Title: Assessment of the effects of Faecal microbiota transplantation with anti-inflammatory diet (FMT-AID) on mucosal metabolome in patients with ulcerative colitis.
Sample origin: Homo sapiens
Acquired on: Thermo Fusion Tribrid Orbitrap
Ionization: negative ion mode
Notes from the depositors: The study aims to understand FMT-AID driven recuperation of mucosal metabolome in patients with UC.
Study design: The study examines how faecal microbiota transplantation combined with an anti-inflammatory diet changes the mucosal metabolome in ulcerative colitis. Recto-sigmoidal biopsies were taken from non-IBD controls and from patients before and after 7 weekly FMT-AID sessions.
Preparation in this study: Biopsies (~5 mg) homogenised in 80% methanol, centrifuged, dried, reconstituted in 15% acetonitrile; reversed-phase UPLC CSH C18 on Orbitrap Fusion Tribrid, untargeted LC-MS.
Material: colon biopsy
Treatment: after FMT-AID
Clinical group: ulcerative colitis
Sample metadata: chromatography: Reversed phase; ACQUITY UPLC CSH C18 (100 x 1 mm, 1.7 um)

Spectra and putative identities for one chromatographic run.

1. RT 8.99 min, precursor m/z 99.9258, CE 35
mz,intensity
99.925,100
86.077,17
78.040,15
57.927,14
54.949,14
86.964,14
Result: No annotation.

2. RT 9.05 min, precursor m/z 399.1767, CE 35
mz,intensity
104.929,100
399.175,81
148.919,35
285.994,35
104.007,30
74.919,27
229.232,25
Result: Not annotated.

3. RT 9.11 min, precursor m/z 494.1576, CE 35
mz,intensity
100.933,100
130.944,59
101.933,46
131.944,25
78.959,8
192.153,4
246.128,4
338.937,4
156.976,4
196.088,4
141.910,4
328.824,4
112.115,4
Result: Unassigned.

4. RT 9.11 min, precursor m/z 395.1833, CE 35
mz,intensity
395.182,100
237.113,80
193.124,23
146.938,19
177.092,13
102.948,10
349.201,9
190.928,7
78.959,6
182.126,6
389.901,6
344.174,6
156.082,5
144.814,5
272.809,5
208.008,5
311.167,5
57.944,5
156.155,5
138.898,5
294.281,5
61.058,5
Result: Not annotated.

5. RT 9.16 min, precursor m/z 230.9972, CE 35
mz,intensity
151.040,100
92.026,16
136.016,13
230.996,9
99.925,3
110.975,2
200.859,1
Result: Ion C8H7O6S-, likely [M-H]- of C8H8O6S; structure open. (p = 1.00).
Candidates for C8H8O6S [M-H]-, with the chance of each: methyl-4-hydroxybenzoate O-sulfate, COC(=O)c1ccc(OS(=O)(=O)O)cc1: 49%; Vanillin-4-sulfate, COc1cc(C=O)ccc1OS(=O)(=O)O: 4%; COC(=O)c1cccc(OS(=O)(=O)O)c1 (in silico): 3%; something else: 44%

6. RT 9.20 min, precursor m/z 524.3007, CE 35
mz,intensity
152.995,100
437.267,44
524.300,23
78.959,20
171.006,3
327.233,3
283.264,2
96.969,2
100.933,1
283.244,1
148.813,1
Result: Fragment formulas: 437.267 C21H42O7P-, 283.264 C18H35O2-, 171.006 C3H8O6P-, 152.995 C3H6O5P-, 78.959 O3P-. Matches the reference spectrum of LPS 18:0: C24H48NO9P, ion [M-H]-.

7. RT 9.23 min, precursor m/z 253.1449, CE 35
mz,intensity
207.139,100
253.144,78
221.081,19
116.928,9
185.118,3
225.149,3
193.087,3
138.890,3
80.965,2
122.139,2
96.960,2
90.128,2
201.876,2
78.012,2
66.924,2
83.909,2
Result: Ion formula C14H21O4-; adduct and structure open. (p = 0.99)

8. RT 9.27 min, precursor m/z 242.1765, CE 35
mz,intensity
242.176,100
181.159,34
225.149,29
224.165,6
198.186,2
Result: Fragments: 225.149 C13H21O3-, 224.165 C13H22NO2-, 198.186 C12H24NO-, 181.159 C12H21O-. Ion C13H24NO3-, likely [M-H]- of C13H25NO3; structure open. (p = 1.00).
Candidates for C13H25NO3 [M-H]-, with the chance of each: 13-amino-13-oxotridecanoic acid, NC(=O)CCCCCCCCCCCC(=O)O (in silico): 17%; something else: 83%

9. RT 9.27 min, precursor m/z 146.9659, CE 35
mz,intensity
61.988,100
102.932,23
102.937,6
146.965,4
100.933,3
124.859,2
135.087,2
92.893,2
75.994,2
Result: Not annotated.

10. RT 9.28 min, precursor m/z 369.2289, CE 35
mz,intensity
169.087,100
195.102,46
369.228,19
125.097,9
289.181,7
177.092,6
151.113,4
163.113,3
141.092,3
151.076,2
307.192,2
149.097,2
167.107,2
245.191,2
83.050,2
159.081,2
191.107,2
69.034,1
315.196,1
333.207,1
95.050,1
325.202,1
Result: Fragments: 195.102 C11H15O3-, 169.087 C9H13O3-. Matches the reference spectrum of TXB2. Formula C20H34O6, ion [M-H]-, structure CCCCCC(O)C=CC1OC(O)CC(O)C1CC=CCCCC(=O)O.

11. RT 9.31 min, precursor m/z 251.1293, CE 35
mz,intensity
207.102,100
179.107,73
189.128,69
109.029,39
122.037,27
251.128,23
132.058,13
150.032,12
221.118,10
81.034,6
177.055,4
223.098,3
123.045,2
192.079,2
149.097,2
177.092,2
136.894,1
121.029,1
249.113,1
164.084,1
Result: Main product ions: 207.102 C12H15O3-, 179.107 C11H15O2-. Ion C14H19O4-, likely [M-H]- of C14H20O4; structure open. (p = 0.98).
Candidates for C14H20O4 [M-H]-, with the chance of each: Frequentin, CCCC=CC=CC1CC(O)C(O)C(=O)C1C=O: 30%; CC1CCCCC2C(=O)C=CC(O)C2CC(=O)O1: 13%; Violaceoid F, CCCCCC=CC1=C(CO)C(=O)C2OC2C1O: 3%; something else: 54%

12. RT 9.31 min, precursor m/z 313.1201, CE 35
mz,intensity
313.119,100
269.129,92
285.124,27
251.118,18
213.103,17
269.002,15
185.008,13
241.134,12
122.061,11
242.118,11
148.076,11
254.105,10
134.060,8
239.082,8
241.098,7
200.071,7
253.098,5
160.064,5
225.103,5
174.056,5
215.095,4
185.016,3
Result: Ion C17H17N2O4-, likely [M-H]- of C17H18N2O4; structure open. (p = 0.96).
Candidates for C17H18N2O4 [M-H]-, with the chance of each: C=CC1=C(C)C(=O)NC1=Cc1[nH]c(C=O)c(CCC(=O)O)c1C: 29%; C=CC1=C(C)C(=Cc2[nH]c(C=O)c(CCC(=O)O)c2C)NC1=O: 15%; something else: 56%

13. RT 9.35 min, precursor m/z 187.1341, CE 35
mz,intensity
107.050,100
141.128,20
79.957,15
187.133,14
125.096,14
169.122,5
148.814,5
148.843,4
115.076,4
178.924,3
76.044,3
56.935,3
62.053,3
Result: Fragments: 141.128 C9H17O-, 107.050 C7H7O-. Ion formula C10H19O3-; adduct and structure open. (p = 0.99)

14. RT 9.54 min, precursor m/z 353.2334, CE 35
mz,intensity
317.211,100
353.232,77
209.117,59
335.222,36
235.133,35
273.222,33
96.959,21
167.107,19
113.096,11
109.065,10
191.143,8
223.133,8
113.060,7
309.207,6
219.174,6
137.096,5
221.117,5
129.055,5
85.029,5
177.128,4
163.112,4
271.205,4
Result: Fragment formulas: 335.222 C20H31O4-, 317.211 C20H29O3-, 273.222 C19H29O-, 235.133 C14H19O3-, 209.117 C12H17O3-, 113.096 C7H13O-. [M-H]- of C20H34O5. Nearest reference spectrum alprostadil, C(O)(C=CC1C(O)CC(=O)C1CCCCCCC(=O)O)CCCCC; the fit is partial, so an isomer is as likely. The isomer Prostaglandin H1 (CCCCCC(O)C=CC1C2CC(OO2)C1CCCCCCC(=O)O) fits about as well.

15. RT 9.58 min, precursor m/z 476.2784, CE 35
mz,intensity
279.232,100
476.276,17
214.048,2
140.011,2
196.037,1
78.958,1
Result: LPE 18:2, C23H44NO7P, [M-H]-; lysophosphatidylethanolamine by its class-specific fragments.

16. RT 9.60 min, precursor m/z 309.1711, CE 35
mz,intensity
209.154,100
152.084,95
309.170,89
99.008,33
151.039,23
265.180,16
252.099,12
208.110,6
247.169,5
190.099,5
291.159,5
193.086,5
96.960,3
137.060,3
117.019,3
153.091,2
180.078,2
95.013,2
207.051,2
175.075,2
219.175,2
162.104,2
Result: Assigned ions: 265.180 C16H25O3-, 209.154 C13H21O2-, 151.039 C8H7O3-, 99.008 C4H3O3-. Ion formula C17H25O5-; adduct and structure open. (p = 1.00)

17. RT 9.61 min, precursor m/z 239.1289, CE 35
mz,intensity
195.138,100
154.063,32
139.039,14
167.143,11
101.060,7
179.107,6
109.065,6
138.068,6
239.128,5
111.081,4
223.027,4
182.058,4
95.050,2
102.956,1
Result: Main product ions: 195.138 C12H19O2-, 167.143 C11H19O-, 139.039 C7H7O3-. Ion C13H19O4-, likely [M-H]- of C13H20O4; structure open. (p = 0.99).
Candidates for C13H20O4 [M-H]-, with the chance of each: CC(C)CC(=O)C1=C(O)C(CC(C)C)OC1=O: 7%; CC(C)(C)C(=O)C1(O)OC(=O)C=C1C(C)(C)C (in silico): 7%; something else: 86%

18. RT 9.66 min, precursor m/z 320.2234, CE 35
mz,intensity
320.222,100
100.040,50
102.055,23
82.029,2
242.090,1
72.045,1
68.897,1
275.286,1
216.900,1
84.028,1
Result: Ion C19H30NO3-, likely [M-H]- of C19H31NO3; structure open. Class: Benzene and substituted derivatives. (p = 0.99).
Candidates for C19H31NO3 [M-H]-, with the chance of each: CC(C)(C)c1cc(CCC(=O)NCCO)cc(C(C)(C)C)c1O: 49%; something else: 51%

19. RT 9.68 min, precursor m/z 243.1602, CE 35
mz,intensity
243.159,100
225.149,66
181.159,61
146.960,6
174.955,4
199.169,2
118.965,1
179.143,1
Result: Fragments: 225.149 C13H21O3-, 199.169 C12H23O2-, 181.159 C12H21O-. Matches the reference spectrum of Brassylic acid. Formula C13H24O4, ion [M-H]-, structure O=C(O)CCCCCCCCCCCC(=O)O. Chain isomers are possible.

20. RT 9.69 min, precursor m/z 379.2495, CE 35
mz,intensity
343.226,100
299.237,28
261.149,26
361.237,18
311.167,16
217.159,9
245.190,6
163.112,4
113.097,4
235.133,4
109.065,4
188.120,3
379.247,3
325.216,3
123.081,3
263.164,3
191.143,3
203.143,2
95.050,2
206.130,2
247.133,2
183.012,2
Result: Fragment formulas: 361.237 C22H33O4-, 343.226 C22H31O3-, 299.237 C21H31O-, 261.149 C16H21O3-, 245.190 C17H25O-, 217.159 C15H21O-. Neutral formula C22H36O5 ([M-H]-); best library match 1a,1b-dihomo-PGE2 (LMFA03010155), SMILES CCCCCC(O)C=CC1C(O)CC(=O)C1CC=CCCCCCC(=O)O.

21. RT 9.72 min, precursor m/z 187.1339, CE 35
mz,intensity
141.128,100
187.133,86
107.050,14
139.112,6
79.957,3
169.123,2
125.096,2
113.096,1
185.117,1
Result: Main product ions: 141.128 C9H17O-, 139.112 C9H15O-, 107.050 C7H7O-. Ion formula C10H19O3-; adduct and structure open. Class: Fatty Acyls. (p = 1.00)

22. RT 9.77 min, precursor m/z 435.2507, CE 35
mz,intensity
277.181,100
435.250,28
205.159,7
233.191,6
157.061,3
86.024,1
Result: Ion C23H35N2O6-, likely [M-H]- of C23H36N2O6; structure open. (p = 0.97).
Candidates for C23H36N2O6 [M-H]-, with the chance of each: CC(C)(C)c1cc(CCC(=O)OCCNC(=O)C(=O)NCCO)cc(C(C)(C)C)c1O (in silico): 21%; something else: 79%

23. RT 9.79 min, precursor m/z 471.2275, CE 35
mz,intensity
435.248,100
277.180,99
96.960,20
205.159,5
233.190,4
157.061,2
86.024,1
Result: Main product ions: 435.248 C23H35N2O6-, 277.180 C17H25O3-, 233.190 C16H25O-, 205.159 C14H21O-. Ion C23H36ClN2O6-, likely [M+Cl]- of C23H36N2O6; structure open. (p = 0.94).
Candidates for C23H36N2O6 [M+Cl]-, with the chance of each: CC(C)(C)c1cc(CCC(=O)OCCNC(=O)C(=O)NCCO)cc(C(C)(C)C)c1O (in silico): 21%; something else: 79%

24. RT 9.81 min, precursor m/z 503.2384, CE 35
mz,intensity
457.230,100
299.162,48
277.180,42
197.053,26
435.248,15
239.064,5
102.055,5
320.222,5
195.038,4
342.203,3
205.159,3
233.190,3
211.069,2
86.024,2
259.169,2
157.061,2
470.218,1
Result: Ion formula C24H36N2NaO8-; adduct and structure open. Another ion of the same compound would help confirm this. (p = 0.95)

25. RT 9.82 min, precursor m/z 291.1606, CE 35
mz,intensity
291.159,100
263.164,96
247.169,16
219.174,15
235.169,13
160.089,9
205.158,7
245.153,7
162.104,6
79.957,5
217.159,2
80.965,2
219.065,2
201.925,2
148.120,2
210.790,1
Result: Peaks explained: 263.164 C16H23O3-, 247.169 C16H23O2-. Ion formula C17H23O4-; adduct and structure open. (p = 1.00)
